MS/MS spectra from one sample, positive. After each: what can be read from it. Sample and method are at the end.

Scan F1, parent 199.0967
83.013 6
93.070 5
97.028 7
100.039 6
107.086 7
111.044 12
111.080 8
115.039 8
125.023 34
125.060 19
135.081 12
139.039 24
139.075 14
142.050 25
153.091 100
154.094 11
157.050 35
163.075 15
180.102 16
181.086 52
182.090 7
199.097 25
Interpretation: Ion C10H15O4+, likely [M+H]+ of C10H14O4; structure open. Elutes at 3.1 min.
Assigned peaks: 83.013 = C4H3O2+ | 93.070 = C7H9+ | 97.028 = C5H5O2+ | 107.086 = C8H11+ loss of C2H4O4 | 111.044 = C6H7O2+ loss of C4H8O2 | 111.080 = C7H11O+ loss of C3H4O3 | 115.039 = C5H7O3+ loss of C5H8O | 125.023 = C6H5O3+ loss of C4H10O | 125.060 = C7H9O2+ loss of C3H6O2 | 135.081 = C9H11O+ loss of CH2O2 + H2O | 139.039 = C7H7O3+ loss of C3H8O | 139.075 = C8H11O2+ loss of C2H4O2 | 153.091 = C9H13O2+ loss of CH2O2 | 157.050 = C7H9O4+ loss of C3H6 | 163.075 = C10H11O2+ loss of 2 H2O | 181.086 = C10H13O3+ loss of H2O | 199.097 = precursor

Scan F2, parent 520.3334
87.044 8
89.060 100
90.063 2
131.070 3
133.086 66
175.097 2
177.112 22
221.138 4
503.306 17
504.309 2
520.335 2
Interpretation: C22H46O12, seen as [M+NH4]+. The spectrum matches undecaethylene glycol, OCCOCCOCCOCCOCCOCCOCCOCCOCCOCCOCCO (MSI level 2). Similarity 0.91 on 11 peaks. Elutes at 3.1 min.
Assigned peaks: 87.044 = C4H7O2+ | 89.060 = C4H9O2+ | 131.070 = C6H11O3+ | 133.086 = C6H13O3+ | 175.097 = C8H15O4+ | 177.112 = C8H17O4+ | 221.138 = C10H21O5+ | 503.306 = C22H47O12+ loss of NH3 | 520.335 = precursor

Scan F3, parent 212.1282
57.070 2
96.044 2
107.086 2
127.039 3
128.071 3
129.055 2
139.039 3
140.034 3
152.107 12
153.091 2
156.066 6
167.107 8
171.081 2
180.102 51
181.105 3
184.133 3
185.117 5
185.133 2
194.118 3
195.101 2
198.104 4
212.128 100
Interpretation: Ion formula C11H18NO3+; adduct and structure open. Elutes at 3.2 min.
Assigned peaks: 57.070 = C4H9+ | 127.039 = C6H7O3+ loss of C5H11N | 128.071 = C6H10NO2+ loss of C5H8O | 129.055 = C6H9O3+ loss of C5H9N | 139.039 = C7H7O3+ loss of C4H11N | 140.034 = C6H6NO3+ loss of C5H12 | 152.107 = C9H14NO+ loss of C2H4O2 | 156.066 = C7H10NO3+ loss of C4H8 | 167.107 = C10H15O2+ loss of CH3NO | 180.102 = C10H14NO2+ loss of CH4O | 184.133 = C10H18NO2+ loss of CO | 185.117 = C10H17O3+ loss of HCN | 194.118 = C11H16NO2+ loss of H2O | 195.101 = C11H15O3+ loss of NH3 | 212.128 = precursor

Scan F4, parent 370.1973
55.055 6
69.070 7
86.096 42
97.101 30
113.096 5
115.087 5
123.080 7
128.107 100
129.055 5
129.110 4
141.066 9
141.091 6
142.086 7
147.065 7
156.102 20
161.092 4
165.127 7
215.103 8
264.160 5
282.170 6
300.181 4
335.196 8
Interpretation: Ion C17H28N3O6+, likely [M+H]+ of C17H27N3O6; structure open. Elutes at 3.2 min.
Assigned peaks: 55.055 = C4H7+ | 69.070 = C5H9+ | 86.096 = C5H12N+ | 97.101 = C7H13+ | 113.096 = C7H13O+ | 115.087 = C5H11N2O+ | 123.080 = C8H11O+ | 128.107 = C7H14NO+ | 129.055 = C6H9O3+ | 141.066 = C6H9N2O2+ | 141.091 = C8H13O2+ | 142.086 = C7H12NO2+ | 147.065 = C6H11O4+ | 156.102 = C8H14NO2+ | 161.092 = C6H13N2O3+ | 165.127 = C11H17O+ | 215.103 = C9H15N2O4+ | 264.160 = C15H22NO3+ | 282.170 = C15H24NO4+ loss of C2H4N2O2 | 300.181 = C15H26NO5+ loss of C2H2N2O

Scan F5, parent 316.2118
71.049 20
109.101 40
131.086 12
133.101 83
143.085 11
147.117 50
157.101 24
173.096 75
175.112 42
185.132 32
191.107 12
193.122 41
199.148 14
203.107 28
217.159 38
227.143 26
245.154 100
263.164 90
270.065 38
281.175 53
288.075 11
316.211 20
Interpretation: Ion C16H30NO5+, likely [M+NH4]+ of C16H26O5; structure open. Elutes at 3.2 min.
Assigned peaks: 71.049 = C4H7O+ | 109.101 = C8H13+ | 131.086 = C10H11+ | 133.101 = C10H13+ | 143.085 = C11H11+ | 147.117 = C11H15+ | 157.101 = C12H13+ | 173.096 = C12H13O+ | 185.132 = C14H17+ | 199.148 = C15H19+ | 203.107 = C13H15O2+ | 217.159 = C15H21O+ loss of CH9NO4 | 227.143 = C16H19O+ loss of H11NO4 | 245.154 = C16H21O2+ loss of H9NO3 | 263.164 = C16H23O3+ loss of 2 H2O + NH3 | 281.175 = C16H25O4+ loss of H2O + NH3 | 316.211 = precursor

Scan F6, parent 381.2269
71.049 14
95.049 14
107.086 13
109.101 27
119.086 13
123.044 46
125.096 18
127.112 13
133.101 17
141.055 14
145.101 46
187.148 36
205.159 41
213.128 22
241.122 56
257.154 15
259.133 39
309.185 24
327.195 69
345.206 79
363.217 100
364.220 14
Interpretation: Ion formula C21H33O6+; adduct and structure open. Elutes at 3.2 min.
Assigned peaks: 71.049 = C4H7O+ | 95.049 = C6H7O+ | 107.086 = C8H11+ | 109.101 = C8H13+ | 119.086 = C9H11+ | 123.044 = C7H7O2+ | 125.096 = C8H13O+ | 127.112 = C8H15O+ | 133.101 = C10H13+ | 141.055 = C7H9O3+ | 145.101 = C11H13+ | 187.148 = C14H19+ | 205.159 = C14H21O+ | 309.185 = C21H25O2+ loss of H8O4 | 327.195 = C21H27O3+ loss of 3 H2O | 345.206 = C21H29O4+ loss of 2 H2O | 363.217 = C21H31O5+ loss of H2O

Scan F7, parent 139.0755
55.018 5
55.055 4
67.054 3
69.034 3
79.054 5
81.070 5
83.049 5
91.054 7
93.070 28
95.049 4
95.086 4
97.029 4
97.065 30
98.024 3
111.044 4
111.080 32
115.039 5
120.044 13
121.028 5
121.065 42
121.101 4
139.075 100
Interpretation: Ion formula C8H11O2+; adduct and structure open. Elutes at 3.2 min.
Assigned peaks: 55.018 = C3H3O+ loss of C5H8O | 55.055 = C4H7+ loss of C4H4O2 | 67.054 = C5H7+ loss of C3H4O2 | 69.034 = C4H5O+ loss of C4H6O | 79.054 = C6H7+ loss of C2H4O2 | 81.070 = C6H9+ loss of C2H2O2 | 83.049 = C5H7O+ loss of C3H4O | 91.054 = C7H7+ loss of CH4O2 | 93.070 = C7H9+ loss of CH2O2 | 95.049 = C6H7O+ loss of C2H4O | 95.086 = C7H11+ loss of CO2 | 97.029 = C5H5O2+ loss of C3H6 | 97.065 = C6H9O+ loss of C2H2O | 111.044 = C6H7O2+ loss of C2H4 | 111.080 = C7H11O+ loss of CO | 121.065 = C8H9O+ loss of H2O | 139.075 = precursor

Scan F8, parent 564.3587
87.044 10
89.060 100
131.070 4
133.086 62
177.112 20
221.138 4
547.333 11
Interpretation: Putatively dodecaethylene glycol (C24H50O13, [M+NH4]+): OCCOCCOCCOCCOCCOCCOCCOCCOCCOCCOCCOCCO. Elutes at 3.2 min.
Assigned peaks: 87.044 = C4H7O2+ | 89.060 = C4H9O2+ | 131.070 = C6H11O3+ | 133.086 = C6H13O3+ | 177.112 = C8H17O4+ | 221.138 = C10H21O5+ | 547.333 = C24H51O13+ loss of NH3

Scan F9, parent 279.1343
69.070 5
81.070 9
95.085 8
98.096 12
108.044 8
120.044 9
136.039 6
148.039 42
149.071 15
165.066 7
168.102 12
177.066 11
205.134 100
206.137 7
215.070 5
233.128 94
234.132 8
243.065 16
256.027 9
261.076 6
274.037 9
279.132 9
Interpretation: Tentative composition C14H19N2O4+. Elutes at 3.2 min.
Assigned peaks: 69.070 = C5H9+ | 81.070 = C6H9+ | 95.085 = C7H11+ | 98.096 = C6H12N+ | 108.044 = C6H6NO+ | 120.044 = C7H6NO+ | 136.039 = C7H6NO2+ | 148.039 = C8H6NO2+ | 149.071 = C8H9N2O+ | 165.066 = C8H9N2O2+ | 168.102 = C9H14NO2+ | 177.066 = C9H9N2O2+ | 205.134 = C12H17N2O+ loss of C2H2O3 | 215.070 = C13H11O3+ loss of CH8N2O | 233.128 = C13H17N2O2+ loss of CH2O2 | 279.132 = precursor

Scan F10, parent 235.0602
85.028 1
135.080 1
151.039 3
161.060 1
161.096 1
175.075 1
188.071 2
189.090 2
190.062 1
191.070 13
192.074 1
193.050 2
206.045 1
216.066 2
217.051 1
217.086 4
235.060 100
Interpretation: Ion C12H11O5+, likely [M+H]+ of C12H10O5; structure open. Elutes at 3.2 min.
Possible structures for C12H10O5 [M+H]+ (probability): COc1ccc2c(CC(=O)O)cc(=O)oc2c1, p=0.24 | Cc1cc(O)cc2oc(CC(=O)O)cc(=O)c12 (in silico), p=0.04 | 2-(7-hydroxy-8-methyl-2-oxochromen-4-yl)acetic acid, Cc1c(O)ccc2c(CC(=O)O)cc(=O)oc12, p=0.03 | none of these, p=0.69
Assigned peaks: 85.028 = C4H5O2+ | 135.080 = C9H11O+ loss of C3O4 | 151.039 = C8H7O3+ loss of C4H4O2 | 161.060 = C10H9O2+ loss of C2H2O3 | 191.070 = C11H11O3+ loss of CO2 | 193.050 = C10H9O4+ loss of C2H2O | 235.060 = precursor

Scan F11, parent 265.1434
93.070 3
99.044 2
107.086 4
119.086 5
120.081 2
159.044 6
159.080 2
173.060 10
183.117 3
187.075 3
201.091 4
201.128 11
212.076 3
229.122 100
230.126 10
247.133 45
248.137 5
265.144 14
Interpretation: Ion C15H21O4+, likely [M+H]+ of C15H20O4; structure open. Elutes at 3.2 min.
Assigned peaks: 107.086 = C8H11+ | 119.086 = C9H11+ | 201.091 = C13H13O2+ loss of C2H8O2 | 201.128 = C14H17O+ loss of CH2O2 + H2O | 229.122 = C15H17O2+ loss of 2 H2O | 247.133 = C15H19O3+ loss of H2O | 265.144 = precursor

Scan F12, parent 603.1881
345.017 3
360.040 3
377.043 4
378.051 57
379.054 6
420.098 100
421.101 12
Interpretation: Unassigned. Elutes at 3.3 min.

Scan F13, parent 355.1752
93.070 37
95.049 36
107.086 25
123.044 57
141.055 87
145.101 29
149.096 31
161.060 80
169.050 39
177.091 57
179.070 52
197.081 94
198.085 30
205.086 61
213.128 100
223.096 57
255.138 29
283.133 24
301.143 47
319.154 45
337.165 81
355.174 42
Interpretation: Ion C18H27O7+, likely [M+H]+ of C18H26O7; structure open. Elutes at 3.3 min.
Assigned peaks: 93.070 = C7H9+ | 95.049 = C6H7O+ | 107.086 = C8H11+ | 123.044 = C7H7O2+ | 141.055 = C7H9O3+ | 145.101 = C11H13+ | 149.096 = C10H13O+ | 161.060 = C10H9O2+ | 169.050 = C8H9O4+ | 177.091 = C11H13O2+ | 179.070 = C10H11O3+ | 197.081 = C10H13O4+ | 205.086 = C12H13O3+ | 213.128 = C15H17O+ | 223.096 = C12H15O4+ | 255.138 = C17H19O2+ | 283.133 = C18H19O3+ loss of H8O4 | 301.143 = C18H21O4+ loss of 3 H2O | 319.154 = C18H23O5+ loss of 2 H2O | 337.165 = C18H25O6+ loss of H2O | 355.174 = precursor

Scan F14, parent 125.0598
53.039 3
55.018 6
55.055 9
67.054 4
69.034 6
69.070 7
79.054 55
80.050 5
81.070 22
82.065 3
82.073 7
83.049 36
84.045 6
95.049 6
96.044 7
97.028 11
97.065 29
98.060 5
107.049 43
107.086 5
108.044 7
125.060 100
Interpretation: Ion formula C7H9O2+; adduct and structure open. Elutes at 3.3 min.
Assigned peaks: 53.039 = C4H5+ loss of C3H4O2 | 55.018 = C3H3O+ loss of C4H6O | 55.055 = C4H7+ loss of C3H2O2 | 67.054 = C5H7+ loss of C2H2O2 | 69.034 = C4H5O+ loss of C3H4O | 69.070 = C5H9+ loss of C2O2 | 79.054 = C6H7+ loss of CH2O2 | 81.070 = C6H9+ loss of CO2 | 83.049 = C5H7O+ loss of C2H2O | 95.049 = C6H7O+ loss of CH2O | 97.028 = C5H5O2+ loss of C2H4 | 97.065 = C6H9O+ loss of CO | 107.049 = C7H7O+ loss of H2O | 125.060 = precursor

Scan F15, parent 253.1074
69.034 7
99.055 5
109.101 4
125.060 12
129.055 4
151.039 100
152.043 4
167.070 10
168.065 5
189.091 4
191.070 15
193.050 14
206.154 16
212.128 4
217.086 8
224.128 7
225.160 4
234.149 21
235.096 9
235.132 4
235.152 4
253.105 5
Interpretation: Ion C13H17O5+, likely [M+H]+ of C13H16O5; structure open. Elutes at 3.3 min.
Assigned peaks: 69.034 = C4H5O+ | 125.060 = C7H9O2+ | 151.039 = C8H7O3+ | 167.070 = C9H11O3+ loss of C4H6O2 | 189.091 = C12H13O2+ loss of CH2O2 + H2O | 191.070 = C11H11O3+ loss of C2H6O2 | 193.050 = C10H9O4+ loss of C3H8O | 217.086 = C13H13O3+ loss of 2 H2O | 235.096 = C13H15O4+ loss of H2O | 253.105 = precursor

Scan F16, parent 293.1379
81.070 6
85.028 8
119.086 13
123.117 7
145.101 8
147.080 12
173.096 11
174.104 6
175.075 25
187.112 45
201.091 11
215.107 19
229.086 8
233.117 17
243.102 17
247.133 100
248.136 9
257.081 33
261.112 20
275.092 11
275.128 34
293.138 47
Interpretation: Tentative composition C16H21O5+. This ion alone may not settle the call. Elutes at 3.3 min.
Assigned peaks: 81.070 = C6H9+ | 85.028 = C4H5O2+ | 119.086 = C9H11+ | 123.117 = C9H15+ | 145.101 = C11H13+ | 147.080 = C10H11O+ | 173.096 = C12H13O+ | 175.075 = C11H11O2+ | 187.112 = C13H15O+ | 201.091 = C13H13O2+ loss of C3H8O3 | 215.107 = C14H15O2+ loss of C2H6O3 | 229.086 = C14H13O3+ loss of C2H8O2 | 233.117 = C14H17O3+ loss of C2H4O2 | 243.102 = C15H15O3+ loss of CH6O2 | 247.133 = C15H19O3+ loss of CH2O2 | 261.112 = C15H17O4+ loss of CH4O | 275.128 = C16H19O4+ loss of H2O | 293.138 = precursor

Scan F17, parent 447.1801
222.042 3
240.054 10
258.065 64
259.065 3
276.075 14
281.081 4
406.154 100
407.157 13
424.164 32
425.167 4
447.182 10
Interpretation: Unassigned. Elutes at 3.3 min.

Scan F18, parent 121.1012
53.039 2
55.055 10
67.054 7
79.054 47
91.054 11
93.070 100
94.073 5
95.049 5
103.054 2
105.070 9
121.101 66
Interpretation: Ion formula C9H13+; adduct and structure open. Elutes at 3.3 min.
Assigned peaks: 55.055 = C4H7+ loss of C5H6 | 67.054 = C5H7+ loss of C4H6 | 79.054 = C6H7+ loss of C3H6 | 91.054 = C7H7+ loss of C2H6 | 93.070 = C7H9+ loss of C2H4 | 105.070 = C8H9+ loss of CH4

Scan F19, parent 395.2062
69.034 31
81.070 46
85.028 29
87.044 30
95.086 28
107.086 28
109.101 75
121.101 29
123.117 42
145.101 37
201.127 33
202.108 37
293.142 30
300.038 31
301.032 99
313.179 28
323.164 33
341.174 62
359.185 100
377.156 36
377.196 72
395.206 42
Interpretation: Ion C21H31O7+, likely [M+H]+ of C21H30O7; structure open. Elutes at 3.3 min.
Assigned peaks: 69.034 = C4H5O+ | 81.070 = C6H9+ | 85.028 = C4H5O2+ | 87.044 = C4H7O2+ | 95.086 = C7H11+ | 107.086 = C8H11+ | 109.101 = C8H13+ | 123.117 = C9H15+ | 145.101 = C11H13+ | 201.127 = C14H17O+ | 313.179 = C20H25O3+ loss of CH6O4 | 323.164 = C21H23O3+ loss of H8O4 | 341.174 = C21H25O4+ loss of 3 H2O | 359.185 = C21H27O5+ loss of 2 H2O | 377.196 = C21H29O6+ loss of H2O | 395.206 = precursor

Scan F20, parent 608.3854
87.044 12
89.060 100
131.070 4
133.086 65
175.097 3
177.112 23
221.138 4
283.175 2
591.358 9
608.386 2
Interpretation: Putatively HO-PEG13-OH (C26H54O14, [M+NH4]+): C(COCCOCCOCCOCCOCCOCCOCCOCCOCCOCCOCCO)OCCO. Elutes at 3.3 min.
Assigned peaks: 87.044 = C4H7O2+ | 89.060 = C4H9O2+ | 133.086 = C6H13O3+ | 177.112 = C8H17O4+ | 221.138 = C10H21O5+ | 608.386 = precursor

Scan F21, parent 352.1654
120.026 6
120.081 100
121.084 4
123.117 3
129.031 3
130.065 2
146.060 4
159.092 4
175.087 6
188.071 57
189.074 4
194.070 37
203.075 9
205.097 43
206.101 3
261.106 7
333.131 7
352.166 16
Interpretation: C20H21N3O3, [M+H]+: H-phe-trp-oh or an isomer (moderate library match). NC(Cc1ccccc1)C(=O)NC(Cc1c[nH]c2ccccc12)C(=O)O. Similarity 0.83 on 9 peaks. Elutes at 3.3 min.
Assigned peaks: 120.081 = C8H10N+ | 130.065 = C9H8N+ | 146.060 = C9H8NO+ | 159.092 = C10H11N2+ | 175.087 = C10H11N2O+ | 188.071 = C11H10NO2+ | 205.097 = C11H13N2O2+ | 352.166 = precursor

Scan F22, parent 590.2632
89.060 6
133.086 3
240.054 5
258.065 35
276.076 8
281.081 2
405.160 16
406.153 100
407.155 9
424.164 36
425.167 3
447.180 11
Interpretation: No confident match or formula. Elutes at 3.3 min.

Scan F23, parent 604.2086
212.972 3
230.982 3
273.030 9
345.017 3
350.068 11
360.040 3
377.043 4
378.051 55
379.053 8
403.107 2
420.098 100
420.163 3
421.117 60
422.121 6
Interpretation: Unknown. Elutes at 3.3 min.

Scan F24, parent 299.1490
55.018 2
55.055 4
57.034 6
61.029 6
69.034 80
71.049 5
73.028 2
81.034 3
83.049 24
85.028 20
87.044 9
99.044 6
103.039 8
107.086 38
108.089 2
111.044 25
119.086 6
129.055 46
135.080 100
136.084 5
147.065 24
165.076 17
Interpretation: Ion C15H23O6+, likely [M+H]+ of C15H22O6; structure open. Elutes at 3.3 min.
Possible structures for C15H22O6 [M+H]+ (probability): Cc1ccc(C2OCC(O)C(C(O)C(O)CO)O2)cc1C, p=0.14 | Cc1ccc(C2OC(CO)C(O)C(C(O)CO)O2)cc1C, p=0.11 | Cc1ccc(C2OCC(O)C(C(O)C(O)CO)O2)c(C)c1, p=0.05 | none of these, p=0.70
Assigned peaks: 57.034 = C3H5O+ | 61.029 = C2H5O2+ | 69.034 = C4H5O+ | 71.049 = C4H7O+ | 83.049 = C5H7O+ | 85.028 = C4H5O2+ | 87.044 = C4H7O2+ | 99.044 = C5H7O2+ | 103.039 = C4H7O3+ | 107.086 = C8H11+ | 111.044 = C6H7O2+ | 119.086 = C9H11+ | 129.055 = C6H9O3+ | 135.080 = C9H11O+ | 147.065 = C6H11O4+ | 165.076 = C6H13O5+

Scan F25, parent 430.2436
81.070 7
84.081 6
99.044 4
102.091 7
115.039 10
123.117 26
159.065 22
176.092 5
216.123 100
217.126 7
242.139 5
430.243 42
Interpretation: Ion formula C21H36NO8+; adduct and structure open. Elutes at 3.3 min.
Assigned peaks: 81.070 = C6H9+ | 84.081 = C5H10N+ | 102.091 = C5H12NO+ | 115.039 = C5H7O3+ | 123.117 = C9H15+ | 159.065 = C7H11O4+ | 176.092 = C7H14NO4+ | 216.123 = C10H18NO4+ | 242.139 = C12H20NO4+ | 430.243 = precursor

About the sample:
Organism or sample type: Alternaria
MS platform: Q Exactive
Method: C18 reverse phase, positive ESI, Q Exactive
Time: 3 weeks
Material: fungal culture extract
Extract: ethyl acetate
Data set: Chemical and Genetic Fungal Diversity
Repository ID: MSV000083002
